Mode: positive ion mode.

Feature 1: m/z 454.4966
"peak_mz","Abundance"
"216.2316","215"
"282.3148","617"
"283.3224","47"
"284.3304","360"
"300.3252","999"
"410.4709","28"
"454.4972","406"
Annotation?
Likely formula C30H64NO ([M]+, ion C30H64NO+). (p = 0.78). Observed at 4189 s.
Annotated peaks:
  454.4972 C30H64NO+ precursor
  300.3252 C19H42NO+ loss of C11H22
  284.3304 C19H42N+ loss of C11H22O
  282.3148 C19H40N+ loss of C11H24O
  216.2316 C13H30NO+

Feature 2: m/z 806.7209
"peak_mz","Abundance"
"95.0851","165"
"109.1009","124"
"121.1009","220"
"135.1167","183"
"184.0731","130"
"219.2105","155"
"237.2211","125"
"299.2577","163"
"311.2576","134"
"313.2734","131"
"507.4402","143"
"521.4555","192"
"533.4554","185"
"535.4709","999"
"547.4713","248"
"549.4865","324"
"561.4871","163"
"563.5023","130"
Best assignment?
Lipid: TG 47:2 (C50H92O6, [M+NH4]+). Observed at 4219 s.
Annotated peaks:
  563.5023 C36H67O4+
  561.4871 C36H65O4+
  549.4865 C35H65O4+
  547.4713 C35H63O4+
  535.4709 C34H63O4+
  533.4554 C34H61O4+
  521.4555 C33H61O4+
  507.4402 C32H59O4+
  313.2734 C19H37O3+
  311.2576 C19H35O3+
  299.2577 C18H35O3+
  237.2211 C16H29O+
  219.2105 C16H27+
  135.1167 C10H15+
  121.1009 C9H13+
  109.1009 C8H13+
  95.0851 C7H11+

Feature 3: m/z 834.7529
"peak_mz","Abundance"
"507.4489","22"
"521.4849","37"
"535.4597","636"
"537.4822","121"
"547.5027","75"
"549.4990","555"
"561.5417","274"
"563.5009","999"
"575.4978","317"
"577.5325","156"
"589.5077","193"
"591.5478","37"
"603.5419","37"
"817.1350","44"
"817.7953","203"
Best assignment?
Composition C52H100NO6+; not identified further. Likely class: Glycerolipids. (p = 1.00). Observed at 4260 s.
Annotated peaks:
  589.5077 C37H67NO4+•
  563.5009 C36H67O4+
  535.4597 C33H61NO4+•

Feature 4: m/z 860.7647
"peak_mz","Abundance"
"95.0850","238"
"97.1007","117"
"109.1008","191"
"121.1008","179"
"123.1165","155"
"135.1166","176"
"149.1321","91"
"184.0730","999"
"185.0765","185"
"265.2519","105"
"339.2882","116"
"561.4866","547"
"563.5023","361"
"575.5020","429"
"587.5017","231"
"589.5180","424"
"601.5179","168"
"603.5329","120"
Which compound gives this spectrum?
triacylglycerol; TG 51:3; C54H98O6; [M+NH4]+. Observed at 4270 s.
Annotated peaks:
  603.5329 C39H71O4+
  601.5179 C39H69O4+
  589.5180 C38H69O4+
  587.5017 C38H67O4+
  575.5020 C37H67O4+
  563.5023 C36H67O4+
  561.4866 C36H65O4+
  339.2882 C21H39O3+
  265.2519 C18H33O+
  149.1321 C11H17+
  135.1166 C10H15+
  123.1165 C9H15+
  121.1008 C9H13+
  109.1008 C8H13+
  97.1007 C7H13+
  95.0850 C7H11+

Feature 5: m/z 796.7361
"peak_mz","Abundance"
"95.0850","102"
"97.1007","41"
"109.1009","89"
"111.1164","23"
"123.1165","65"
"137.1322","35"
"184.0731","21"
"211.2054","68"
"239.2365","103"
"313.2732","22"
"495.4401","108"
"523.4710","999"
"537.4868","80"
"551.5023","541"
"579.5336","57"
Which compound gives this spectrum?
[M+NH4]+ of TG 46:0, C49H94O6 (rule-based lipid annotation). Only the total of carbons and double bonds is known. Observed at 4278 s.
Annotated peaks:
  579.5336 C37H71O4+
  551.5023 C35H67O4+
  537.4868 C34H65O4+
  523.4710 C33H63O4+
  495.4401 C31H59O4+
  239.2365 C16H31O+
  211.2054 C14H27O+
  123.1165 C9H15+
  109.1009 C8H13+
  97.1007 C7H13+
  95.0850 C7H11+

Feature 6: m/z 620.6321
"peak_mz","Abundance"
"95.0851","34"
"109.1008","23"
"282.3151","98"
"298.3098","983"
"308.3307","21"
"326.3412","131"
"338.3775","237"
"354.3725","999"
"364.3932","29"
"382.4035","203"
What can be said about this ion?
Composition C41H82NO2+; not identified further. (p = 0.97). Observed at 4295 s.
Annotated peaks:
  382.4035 C25H52NO+
  354.3725 C23H48NO+
  338.3775 C23H48N+
  326.3412 C21H44NO+
  298.3098 C19H40NO+
  282.3151 C19H40N+

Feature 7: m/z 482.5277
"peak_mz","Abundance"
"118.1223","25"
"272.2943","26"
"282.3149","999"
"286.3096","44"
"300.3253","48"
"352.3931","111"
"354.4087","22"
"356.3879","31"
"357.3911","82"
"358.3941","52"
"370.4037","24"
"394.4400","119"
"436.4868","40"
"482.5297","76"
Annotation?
Composition C32H68NO+; not identified further. (p = 0.99). Observed at 4298 s.
Annotated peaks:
  482.5297 C32H68NO+ precursor
  394.4400 C27H56N+ loss of C5H12O
  352.3931 C24H50N+ loss of C8H18O
  300.3253 C19H42NO+ loss of C13H26
  286.3096 C18H40NO+ loss of C14H28
  282.3149 C19H40N+

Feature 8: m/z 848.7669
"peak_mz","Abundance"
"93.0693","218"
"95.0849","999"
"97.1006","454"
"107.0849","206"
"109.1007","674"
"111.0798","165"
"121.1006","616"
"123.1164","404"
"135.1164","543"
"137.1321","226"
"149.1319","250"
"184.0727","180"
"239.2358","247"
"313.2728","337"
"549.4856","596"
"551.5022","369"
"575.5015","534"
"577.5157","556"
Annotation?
triacylglycerol; TG 50:2; C53H98O6; [M+NH4]+. Observed at 4303 s.
Annotated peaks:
  577.5157 C37H69O4+
  575.5015 C37H67O4+
  551.5022 C35H67O4+
  549.4856 C35H65O4+
  313.2728 C19H37O3+
  239.2358 C16H31O+
  149.1319 C11H17+
  137.1321 C10H17+
  135.1164 C10H15+
  123.1164 C9H15+
  121.1006 C9H13+
  111.0798 C7H11O+
  109.1007 C8H13+
  107.0849 C8H11+
  97.1006 C7H13+
  95.0849 C7H11+
  93.0693 C7H9+

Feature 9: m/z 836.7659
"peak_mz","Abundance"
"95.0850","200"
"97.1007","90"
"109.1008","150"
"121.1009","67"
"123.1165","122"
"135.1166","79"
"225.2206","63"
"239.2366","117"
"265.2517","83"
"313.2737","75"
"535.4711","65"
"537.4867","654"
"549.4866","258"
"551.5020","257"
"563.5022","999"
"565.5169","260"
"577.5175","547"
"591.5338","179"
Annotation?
Lipid: TG 49:1 (C52H98O6, [M+NH4]+). Observed at 4305 s.
Annotated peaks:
  591.5338 C38H71O4+
  577.5175 C37H69O4+
  565.5169 C36H69O4+
  563.5022 C36H67O4+
  551.5020 C35H67O4+
  549.4866 C35H65O4+
  537.4867 C34H65O4+
  535.4711 C34H63O4+
  313.2737 C19H37O3+
  265.2517 C18H33O+
  239.2366 C16H31O+
  225.2206 C15H29O+
  135.1166 C10H15+
  123.1165 C9H15+
  121.1009 C9H13+
  109.1008 C8H13+
  97.1007 C7H13+
  95.0850 C7H11+

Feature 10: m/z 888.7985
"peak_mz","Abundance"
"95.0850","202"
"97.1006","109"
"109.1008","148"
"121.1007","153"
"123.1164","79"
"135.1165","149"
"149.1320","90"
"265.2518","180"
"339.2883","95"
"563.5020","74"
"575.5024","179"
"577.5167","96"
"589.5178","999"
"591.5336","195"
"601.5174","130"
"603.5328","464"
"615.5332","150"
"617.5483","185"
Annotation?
Lipid: TG 53:3 (C56H102O6, [M+NH4]+). Only the total of carbons and double bonds is known. Observed at 4311 s.
Annotated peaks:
  617.5483 C40H73O4+
  615.5332 C40H71O4+
  603.5328 C39H71O4+
  601.5174 C39H69O4+
  591.5336 C38H71O4+
  589.5178 C38H69O4+
  577.5167 C37H69O4+
  575.5024 C37H67O4+
  563.5020 C36H67O4+
  339.2883 C21H39O3+
  265.2518 C18H33O+
  149.1320 C11H17+
  135.1165 C10H15+
  123.1164 C9H15+
  121.1007 C9H13+
  109.1008 C8H13+
  97.1006 C7H13+
  95.0850 C7H11+

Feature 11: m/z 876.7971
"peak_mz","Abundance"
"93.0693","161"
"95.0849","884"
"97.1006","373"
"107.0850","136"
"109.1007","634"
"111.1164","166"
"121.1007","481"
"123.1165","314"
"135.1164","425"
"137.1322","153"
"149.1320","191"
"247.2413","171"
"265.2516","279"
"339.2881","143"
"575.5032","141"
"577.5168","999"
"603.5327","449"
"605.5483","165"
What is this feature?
triacylglycerol; TG 52:2; C55H102O6; [M+NH4]+. Observed at 4345 s.
Annotated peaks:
  605.5483 C39H73O4+
  603.5327 C39H71O4+
  577.5168 C37H69O4+
  575.5032 C37H67O4+
  339.2881 C21H39O3+
  265.2516 C18H33O+
  247.2413 C18H31+
  149.1320 C11H17+
  137.1322 C10H17+
  135.1164 C10H15+
  123.1165 C9H15+
  121.1007 C9H13+
  111.1164 C8H15+
  109.1007 C8H13+
  107.0850 C8H11+
  97.1006 C7H13+
  95.0849 C7H11+
  93.0693 C7H9+

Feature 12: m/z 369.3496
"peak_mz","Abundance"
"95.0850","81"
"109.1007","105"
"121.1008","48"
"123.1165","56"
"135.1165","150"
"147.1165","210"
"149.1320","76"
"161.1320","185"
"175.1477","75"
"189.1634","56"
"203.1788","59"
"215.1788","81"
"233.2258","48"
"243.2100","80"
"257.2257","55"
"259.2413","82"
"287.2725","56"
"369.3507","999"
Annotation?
Composition C27H45+; not identified further. Likely class: Steroids and steroid derivatives. (p = 1.00). Observed at 4346 s.
Annotated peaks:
  369.3507 C27H45+ precursor
  287.2725 C21H35+ loss of C6H10
  259.2413 C19H31+ loss of C8H14
  257.2257 C19H29+ loss of C8H16
  243.2100 C18H27+ loss of C9H18
  233.2258 C17H29+ loss of C10H16
  215.1788 C16H23+ loss of C11H22
  203.1788 C15H23+ loss of C12H22
  189.1634 C14H21+ loss of C13H24
  175.1477 C13H19+ loss of C14H26
  161.1320 C12H17+
  149.1320 C11H17+
  147.1165 C11H15+
  135.1165 C10H15+
  123.1165 C9H15+
  121.1008 C9H13+
  109.1007 C8H13+
  95.0850 C7H11+

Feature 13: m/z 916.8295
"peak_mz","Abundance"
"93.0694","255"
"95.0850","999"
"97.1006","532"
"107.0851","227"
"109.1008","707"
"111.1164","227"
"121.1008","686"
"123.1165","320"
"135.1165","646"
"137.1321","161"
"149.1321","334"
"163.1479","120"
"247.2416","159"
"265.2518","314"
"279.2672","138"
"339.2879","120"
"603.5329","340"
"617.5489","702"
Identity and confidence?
Lipid: TG 55:3 (C58H106O6, [M+NH4]+). Observed at 4349 s.
Annotated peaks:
  617.5489 C40H73O4+
  603.5329 C39H71O4+
  339.2879 C21H39O3+
  279.2672 C19H35O+
  265.2518 C18H33O+
  247.2416 C18H31+
  163.1479 C12H19+
  149.1321 C11H17+
  137.1321 C10H17+
  135.1165 C10H15+
  123.1165 C9H15+
  121.1008 C9H13+
  111.1164 C8H15+
  109.1008 C8H13+
  107.0851 C8H11+
  97.1006 C7H13+
  95.0850 C7H11+
  93.0694 C7H9+

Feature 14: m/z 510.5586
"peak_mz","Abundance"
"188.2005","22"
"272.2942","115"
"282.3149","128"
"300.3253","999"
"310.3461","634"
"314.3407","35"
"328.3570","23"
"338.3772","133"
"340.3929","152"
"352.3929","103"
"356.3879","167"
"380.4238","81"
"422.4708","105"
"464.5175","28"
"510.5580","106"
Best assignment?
Composition C34H72NO+; not identified further. (p = 0.97). Observed at 4358 s.
Annotated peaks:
  510.5580 C34H72NO+ precursor
  422.4708 C29H60N+ loss of C5H12O
  380.4238 C26H54N+ loss of C8H18O
  356.3879 C23H50NO+ loss of C11H22
  352.3929 C24H50N+ loss of C10H22O
  340.3929 C23H50N+ loss of C11H22O
  338.3772 C23H48N+ loss of C11H24O
  310.3461 C21H44N+
  300.3253 C19H42NO+
  282.3149 C19H40N+
  272.2942 C17H38NO+

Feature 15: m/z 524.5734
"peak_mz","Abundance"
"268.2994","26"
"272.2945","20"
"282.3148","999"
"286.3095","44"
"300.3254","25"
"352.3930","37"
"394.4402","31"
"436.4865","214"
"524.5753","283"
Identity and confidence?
Likely formula C35H74NO ([M]+, ion C35H74NO+). Likely class: Organonitrogen compounds. (p = 0.76). Observed at 4363 s.
Annotated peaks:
  524.5753 C35H74NO+ precursor
  436.4865 C30H62N+ loss of C5H12O
  286.3095 C18H40NO+
  282.3148 C19H40N+

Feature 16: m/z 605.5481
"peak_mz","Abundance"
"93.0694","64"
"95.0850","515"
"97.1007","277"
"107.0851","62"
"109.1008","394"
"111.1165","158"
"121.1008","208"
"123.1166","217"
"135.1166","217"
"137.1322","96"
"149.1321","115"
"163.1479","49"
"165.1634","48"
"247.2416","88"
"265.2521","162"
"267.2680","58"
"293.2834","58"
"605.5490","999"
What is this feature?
Composition C39H73O4+; not identified further. Likely class: Glycerolipids. (p = 1.00). Observed at 4368 s.
Annotated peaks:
  605.5490 C39H73O4+ precursor
  293.2834 C20H37O+
  267.2680 C18H35O+
  265.2521 C18H33O+
  247.2416 C18H31+
  165.1634 C12H21+
  163.1479 C12H19+
  149.1321 C11H17+
  137.1322 C10H17+
  135.1166 C10H15+
  123.1166 C9H15+
  121.1008 C9H13+
  111.1165 C8H15+
  109.1008 C8H13+
  107.0851 C8H11+
  97.1007 C7H13+
  95.0850 C7H11+
  93.0694 C7H9+

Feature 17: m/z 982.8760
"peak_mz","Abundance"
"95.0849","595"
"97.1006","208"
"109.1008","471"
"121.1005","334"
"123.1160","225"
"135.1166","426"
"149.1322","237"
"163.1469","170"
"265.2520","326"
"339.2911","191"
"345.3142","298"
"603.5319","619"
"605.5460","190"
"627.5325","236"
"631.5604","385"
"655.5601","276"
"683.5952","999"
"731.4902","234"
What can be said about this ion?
Level 3: TG 60:5 | C63H112O6 | [M+NH4]+. Sum composition; the individual chains are not resolved. Observed at 4378 s.
Annotated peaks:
  683.5952 C45H79O4+
  627.5325 C41H71O4+
  605.5460 C39H73O4+
  603.5319 C39H71O4+
  345.3142 C24H41O+
  339.2911 C24H37N+•
  265.2520 C18H33O+
  163.1469 C12H19+
  149.1322 C11H17+
  135.1166 C10H15+
  123.1160 C9H15+
  121.1005 C9H13+
  109.1008 C8H13+
  97.1006 C7H13+
  95.0849 C7H11+

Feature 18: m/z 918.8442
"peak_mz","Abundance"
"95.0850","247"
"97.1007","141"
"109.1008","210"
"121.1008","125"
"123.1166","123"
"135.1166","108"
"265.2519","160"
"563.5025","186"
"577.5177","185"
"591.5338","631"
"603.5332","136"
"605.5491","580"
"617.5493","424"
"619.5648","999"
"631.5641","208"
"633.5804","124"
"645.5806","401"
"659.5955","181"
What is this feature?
[M+NH4]+ of TG 55:2, C58H108O6 (rule-based lipid annotation). Observed at 4382 s.
Annotated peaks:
  659.5955 C43H79O4+
  645.5806 C42H77O4+
  633.5804 C41H77O4+
  631.5641 C41H75O4+
  619.5648 C40H75O4+
  617.5493 C40H73O4+
  605.5491 C39H73O4+
  603.5332 C39H71O4+
  591.5338 C38H71O4+
  577.5177 C37H69O4+
  563.5025 C36H67O4+
  265.2519 C18H33O+
  135.1166 C10H15+
  123.1166 C9H15+
  121.1008 C9H13+
  109.1008 C8H13+
  97.1007 C7H13+
  95.0850 C7H11+

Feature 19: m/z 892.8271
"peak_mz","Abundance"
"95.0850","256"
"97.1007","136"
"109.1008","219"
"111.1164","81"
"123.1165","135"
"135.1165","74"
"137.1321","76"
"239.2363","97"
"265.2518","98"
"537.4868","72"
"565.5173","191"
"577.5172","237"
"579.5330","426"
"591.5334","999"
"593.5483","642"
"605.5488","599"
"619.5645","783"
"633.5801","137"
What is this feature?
[M+NH4]+ of TG 53:1, C56H106O6 (rule-based lipid annotation). Sum composition; the individual chains are not resolved. Observed at 4385 s.
Annotated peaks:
  633.5801 C41H77O4+
  619.5645 C40H75O4+
  605.5488 C39H73O4+
  593.5483 C38H73O4+
  591.5334 C38H71O4+
  579.5330 C37H71O4+
  577.5172 C37H69O4+
  565.5173 C36H69O4+
  537.4868 C34H65O4+
  265.2518 C18H33O+
  239.2363 C16H31O+
  137.1321 C10H17+
  135.1165 C10H15+
  123.1165 C9H15+
  111.1164 C8H15+
  109.1008 C8H13+
  97.1007 C7H13+
  95.0850 C7H11+

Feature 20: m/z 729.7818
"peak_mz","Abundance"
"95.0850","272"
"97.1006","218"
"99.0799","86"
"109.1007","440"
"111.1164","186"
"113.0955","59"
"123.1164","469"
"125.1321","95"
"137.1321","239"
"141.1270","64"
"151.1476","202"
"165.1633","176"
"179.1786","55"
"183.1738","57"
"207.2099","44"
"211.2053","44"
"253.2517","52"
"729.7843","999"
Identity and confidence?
Best formula C51H100O as [M+H]+; not identified further. Observed at 4393 s.
Annotated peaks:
  729.7843 C51H101O+ precursor
  253.2517 C17H33O+
  211.2053 C14H27O+
  207.2099 C15H27+
  183.1738 C12H23O+
  179.1786 C13H23+
  165.1633 C12H21+
  151.1476 C11H19+
  141.1270 C9H17O+
  137.1321 C10H17+
  125.1321 C9H17+
  123.1164 C9H15+
  113.0955 C7H13O+
  111.1164 C8H15+
  109.1007 C8H13+
  99.0799 C6H11O+
  97.1006 C7H13+
  95.0850 C7H11+

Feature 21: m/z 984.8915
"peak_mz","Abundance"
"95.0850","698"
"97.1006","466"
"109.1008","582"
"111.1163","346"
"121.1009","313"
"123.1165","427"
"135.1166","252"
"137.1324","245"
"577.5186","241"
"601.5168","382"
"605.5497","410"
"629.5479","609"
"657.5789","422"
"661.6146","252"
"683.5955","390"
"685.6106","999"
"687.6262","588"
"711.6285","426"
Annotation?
[M+NH4]+ of TG 60:4, C63H114O6 (rule-based lipid annotation). Observed at 4411 s.
Annotated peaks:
  711.6285 C47H83O4+
  687.6262 C45H83O4+
  685.6106 C45H81O4+
  683.5955 C45H79O4+
  657.5789 C43H77O4+
  629.5479 C41H73O4+
  605.5497 C39H73O4+
  601.5168 C39H69O4+
  577.5186 C37H69O4+
  137.1324 C10H17+
  135.1166 C10H15+
  123.1165 C9H15+
  121.1009 C9H13+
  111.1163 C8H15+
  109.1008 C8H13+
  97.1006 C7H13+
  95.0850 C7H11+

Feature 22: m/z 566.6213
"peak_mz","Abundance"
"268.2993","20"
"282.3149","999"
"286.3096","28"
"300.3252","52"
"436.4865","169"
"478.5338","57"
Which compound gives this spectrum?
Composition C38H80NO+; not identified further. Likely class: Organonitrogen compounds. (p = 0.98). Observed at 4420 s.
Annotated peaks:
  478.5338 C33H68N+ loss of C5H12O
  436.4865 C30H62N+ loss of C8H18O
  300.3252 C19H42NO+
  282.3149 C19H40N+

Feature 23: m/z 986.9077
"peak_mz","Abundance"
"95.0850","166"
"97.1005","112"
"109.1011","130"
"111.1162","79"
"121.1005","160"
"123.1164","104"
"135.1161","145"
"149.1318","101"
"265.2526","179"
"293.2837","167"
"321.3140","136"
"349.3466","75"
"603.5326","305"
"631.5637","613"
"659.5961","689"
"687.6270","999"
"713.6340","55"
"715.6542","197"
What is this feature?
[M+NH4]+ of TG 60:3, C63H116O6 (rule-based lipid annotation). Observed at 4431 s.
Annotated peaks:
  715.6542 C47H87O4+
  687.6270 C45H83O4+
  659.5961 C43H79O4+
  631.5637 C41H75O4+
  603.5326 C39H71O4+
  349.3466 C24H45O+
  321.3140 C22H41O+
  293.2837 C20H37O+
  265.2526 C18H33O+
  149.1318 C11H17+
  135.1161 C10H15+
  123.1164 C9H15+
  121.1005 C9H13+
  111.1162 C8H15+
  109.1011 C8H13+
  97.1005 C7H13+
  95.0850 C7H11+

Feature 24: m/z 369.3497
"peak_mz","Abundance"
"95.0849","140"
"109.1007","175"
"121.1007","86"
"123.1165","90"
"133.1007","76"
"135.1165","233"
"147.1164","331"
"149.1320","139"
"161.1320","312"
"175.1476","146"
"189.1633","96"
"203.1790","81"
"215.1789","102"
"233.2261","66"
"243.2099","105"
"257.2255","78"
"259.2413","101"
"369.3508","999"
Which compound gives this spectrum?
Composition C27H45+; not identified further. Likely class: Steroids and steroid derivatives. (p = 1.00). Observed at 4478 s.
Annotated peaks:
  369.3508 C27H45+ precursor
  259.2413 C19H31+ loss of C8H14
  257.2255 C19H29+ loss of C8H16
  243.2099 C18H27+ loss of C9H18
  233.2261 C17H29+ loss of C10H16
  215.1789 C16H23+ loss of C11H22
  203.1790 C15H23+ loss of C12H22
  189.1633 C14H21+ loss of C13H24
  175.1476 C13H19+ loss of C14H26
  161.1320 C12H17+
  149.1320 C11H17+
  147.1164 C11H15+
  135.1165 C10H15+
  133.1007 C10H13+
  123.1165 C9H15+
  121.1007 C9H13+
  109.1007 C8H13+
  95.0849 C7H11+

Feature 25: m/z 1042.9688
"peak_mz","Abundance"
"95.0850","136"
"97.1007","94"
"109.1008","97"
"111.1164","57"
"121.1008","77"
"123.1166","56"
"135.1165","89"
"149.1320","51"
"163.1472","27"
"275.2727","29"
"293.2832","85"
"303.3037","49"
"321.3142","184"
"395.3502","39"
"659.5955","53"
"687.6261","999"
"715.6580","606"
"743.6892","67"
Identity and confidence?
Likely formula C67H124O6 ([M+NH4]+, ion C67H128NO6+). Likely class: Glycerolipids. (p = 0.99). Observed at 4495 s.
Annotated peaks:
  743.6892 C49H91O4+
  715.6580 C47H87O4+
  687.6261 C45H83O4+
  659.5955 C43H79O4+
  321.3142 C22H41O+
  303.3037 C22H39+
  293.2832 C20H37O+
  149.1320 C11H17+
  135.1165 C10H15+
  123.1166 C9H15+
  121.1008 C9H13+
  111.1164 C8H15+
  109.1008 C8H13+
  97.1007 C7H13+
  95.0850 C7H11+

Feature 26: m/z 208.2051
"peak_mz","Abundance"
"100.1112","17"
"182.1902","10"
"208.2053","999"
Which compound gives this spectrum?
Composition C14H26N+; not identified further. (p = 0.98). Observed at 4786 s.
Annotated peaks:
  208.2053 C14H26N+ precursor
  182.1902 C12H24N+ loss of C2H2
  100.1112 C6H14N+ loss of C8H12

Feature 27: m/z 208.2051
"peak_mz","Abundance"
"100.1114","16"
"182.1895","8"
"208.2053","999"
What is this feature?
Composition C14H26N+; not identified further. (p = 0.98). Observed at 5045 s.
Annotated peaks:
  208.2053 C14H26N+ precursor
  182.1895 C12H24N+ loss of C2H2
  100.1114 C6H14N+ loss of C8H12

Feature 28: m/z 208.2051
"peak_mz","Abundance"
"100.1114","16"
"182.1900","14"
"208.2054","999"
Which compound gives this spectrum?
Composition C14H26N+; not identified further. (p = 0.98). Observed at 5110 s.
Annotated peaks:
  208.2054 C14H26N+ precursor
  182.1900 C12H24N+ loss of C2H2
  100.1114 C6H14N+ loss of C8H12

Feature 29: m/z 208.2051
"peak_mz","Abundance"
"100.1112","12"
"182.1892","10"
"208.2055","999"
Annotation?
Composition C14H26N+; not identified further. (p = 0.98). Observed at 5174 s.
Annotated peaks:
  208.2055 C14H26N+ precursor
  182.1892 C12H24N+ loss of C2H2
  100.1112 C6H14N+ loss of C8H12

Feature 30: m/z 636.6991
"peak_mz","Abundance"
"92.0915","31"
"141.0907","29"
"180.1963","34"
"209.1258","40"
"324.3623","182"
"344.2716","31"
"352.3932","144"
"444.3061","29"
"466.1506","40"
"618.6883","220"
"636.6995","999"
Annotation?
Composition C43H90NO+; not identified further. (p = 0.93). Observed at 5375 s.
Annotated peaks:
  636.6995 C43H90NO+ precursor
  618.6883 C43H88N+ loss of H2O
  352.3932 C24H50N+
  324.3623 C22H46N+

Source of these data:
Organism: Homo sapiens
MS platform: LTQ Orbitrap Velos
Extract: MPLEx chloroform phase (lipids)
Time: 12 h
Material: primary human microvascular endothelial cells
Treatment: icMERS-CoV infection
Method: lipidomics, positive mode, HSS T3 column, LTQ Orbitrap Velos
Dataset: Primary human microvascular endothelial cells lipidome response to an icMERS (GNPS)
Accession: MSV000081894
